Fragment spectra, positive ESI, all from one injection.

{"spectrum": "F1", "selectedIonMz": 343.2587, "precursorCharge": "1+", "mz": [84.0454, 97.1002, 129.0637, 130.0490, 147.0756, 197.1885, 214.2137, 325.2438, 326.2320, 343.2564], "intensity": [13, 9, 42, 100, 46, 12, 10, 24, 10, 94], "label": ["C4H6NO+", "C7H13+", "", "C5H8NO3+", "C5H11N2O3+ (loss of C13H24O)", "C13H25O+ (loss of C5H10N2O3)", "C13H28NO+ (loss of C5H7NO3)", "", "C18H32NO4+ (loss of NH3)", "precursor"]}
Likely formula C18H34N2O4 ([M+H]+, ion C18H35N2O4+). Class: Carboxylic acids and derivatives. Retention 312 s.

{"spectrum": "F2", "selectedIonMz": 343.2590, "precursorCharge": "1+", "mz": [95.0846, 101.0688, 129.0643, 130.0493, 147.0761, 197.1911, 297.2535, 326.2305, 327.2224, 343.2595], "intensity": [12, 17, 43, 100, 45, 13, 12, 25, 11, 96], "label": ["C7H11+", "", "C5H9N2O2+", "C5H8NO3+", "C5H11N2O3+ (loss of C13H24O)", "C13H25O+ (loss of C5H10N2O3)", "C17H33N2O2+ (loss of CH2O2)", "C18H32NO4+ (loss of NH3)", "", "precursor"]}
Likely formula C18H34N2O4 ([M+H]+, ion C18H35N2O4+). Class: Carboxylic acids and derivatives. Retention 314 s.

{"spectrum": "F3", "selectedIonMz": 371.2892, "precursorCharge": "1+", "mz": [112.0760, 115.0823, 129.1024, 175.1064, 176.1077, 311.2673, 353.2831, 354.2507, 354.2810, 371.2884], "intensity": [47, 9, 20, 88, 7, 7, 37, 6, 9, 100], "label": ["C6H10NO+", "", "C6H13N2O+", "C7H15N2O3+ (loss of C13H24O)", "", "C18H35N2O2+ (loss of C2H4O2)", "C20H37N2O3+ (loss of H2O)", "", "", "precursor"]}
Likely formula C20H38N2O4 ([M+H]+, ion C20H39N2O4+). Class: Carboxylic acids and derivatives. Retention 323 s.
Possible structures for C20H38N2O4 [M+H]+ (probability): CCCCCCCCCCCCC(=O)NC(CCCNC(C)=O)C(=O)O (in silico): 0.15; CCCCCCCCCCCCC(=O)NCCCC(NC(C)=O)C(=O)O (in silico): 0.07; something else: 0.78

{"spectrum": "F4", "selectedIonMz": 394.3049, "precursorCharge": "1+", "mz": [83.0605, 110.0705, 136.0627, 156.0763, 157.0625, 158.0771, 179.1138, 211.1464, 347.1284, 394.3063], "intensity": [5, 23, 4, 41, 3, 4, 4, 4, 5, 100], "label": ["C4H7N2+", "C5H8N3+", "", "C6H10N3O2+", "", "", "", "C16H19+ (loss of C6H21N3O3)", "", "precursor"]}
Likely formula C22H39N3O3 ([M+H]+, ion C22H40N3O3+). Class: Carboxylic acids and derivatives. Retention 338 s.
Possible structures for C22H39N3O3 [M+H]+ (probability): C16:0 N-Acyl Histidine, CCCCCCCCCCCCCCCC(=O)NC(Cc1cnc[nH]1)C(=O)O: 0.31; something else: 0.69

{"spectrum": "F5", "selectedIonMz": 400.3164, "precursorCharge": "1+", "mz": [95.0791, 113.0693, 115.0903, 159.0744, 160.0736, 383.2127, 383.2895, 384.2150, 384.2936, 400.3141], "intensity": [6, 15, 5, 48, 4, 5, 100, 4, 10, 20], "label": ["", "C5H9N2O+", "", "C6H11N2O3+", "", "", "C21H39N2O4+ (loss of NH3)", "", "", "precursor"]}
Likely formula C21H41N3O4 ([M+H]+, ion C21H42N3O4+). Class: Carboxylic acids and derivatives. Retention 346 s.
Possible structures for C21H41N3O4 [M+H]+ (probability): Citrulline-C15:0, CCCCCCCCCCCCCCC(=O)NC(CCCNC(N)=O)C(=O)O (in silico): 0.09; something else: 0.91

{"spectrum": "F6", "selectedIonMz": 400.3154, "precursorCharge": "1+", "mz": [111.1154, 113.0727, 114.0520, 159.0774, 176.1032, 321.2459, 340.2945, 383.2888, 384.2905, 400.3155], "intensity": [3, 8, 4, 28, 3, 3, 3, 100, 22, 9], "label": ["", "", "", "C6H11N2O3+", "", "", "", "C21H39N2O4+ (loss of NH3)", "", "precursor"]}
Likely formula C21H41N3O4 ([M+H]+, ion C21H42N3O4+). Class: Carboxylic acids and derivatives. Retention 347 s.
Possible structures for C21H41N3O4 [M+H]+ (probability): Citrulline-C15:0, CCCCCCCCCCCCCCC(=O)NC(CCCNC(N)=O)C(=O)O (in silico): 0.09; something else: 0.91

{"spectrum": "F7", "selectedIonMz": 371.2886, "precursorCharge": "1+", "mz": [83.0616, 95.0842, 101.0723, 129.0652, 130.0484, 147.0758, 242.2454, 353.2749, 354.2670, 371.2887], "intensity": [4, 4, 8, 56, 93, 39, 12, 13, 10, 100], "label": ["C4H7N2+", "C7H11+", "C4H9N2O+", "C5H9N2O2+", "C5H8NO3+", "C5H11N2O3+", "C15H32NO+ (loss of C5H7NO3)", "", "C20H36NO4+ (loss of NH3)", "precursor"]}
Likely formula C20H38N2O4 ([M+H]+, ion C20H39N2O4+). Class: Carboxylic acids and derivatives. Retention 349 s.
Possible structures for C20H38N2O4 [M+H]+ (probability): 5-amino-5-oxo-2-(pentadecanoylamino)pentanoic acid, CCCCCCCCCCCCCCC(=O)NC(CCC(N)=O)C(=O)O (in silico): 0.09; something else: 0.91

{"spectrum": "F8", "selectedIonMz": 371.2891, "precursorCharge": "1+", "mz": [84.0444, 101.0710, 129.0654, 130.0490, 131.0526, 147.0763, 242.2473, 353.2814, 354.2635, 371.2884], "intensity": [5, 7, 55, 86, 6, 43, 11, 8, 13, 100], "label": ["C4H6NO+", "C4H9N2O+", "C5H9N2O2+", "C5H8NO3+", "", "C5H11N2O3+", "C15H32NO+ (loss of C5H7NO3)", "C20H37N2O3+ (loss of H2O)", "C20H36NO4+ (loss of NH3)", "precursor"]}
Likely formula C20H38N2O4 ([M+H]+, ion C20H39N2O4+). Class: Carboxylic acids and derivatives. Retention 350 s.
Possible structures for C20H38N2O4 [M+H]+ (probability): 5-amino-5-oxo-2-(pentadecanoylamino)pentanoic acid, CCCCCCCCCCCCCCC(=O)NC(CCC(N)=O)C(=O)O (in silico): 0.09; something else: 0.91

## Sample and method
Organism: Staphylococcus epidermidis
Instrument: maXis
Study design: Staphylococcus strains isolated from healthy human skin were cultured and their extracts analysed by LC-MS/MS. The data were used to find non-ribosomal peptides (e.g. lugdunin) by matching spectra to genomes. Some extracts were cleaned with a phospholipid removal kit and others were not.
Medium: Tryptic Soy Broth
Setting: healthy human skin isolate
Material: bacterial culture supernatant extract
Extract: methanol
Project: Staphylococcus healthy skin isolates
Accession: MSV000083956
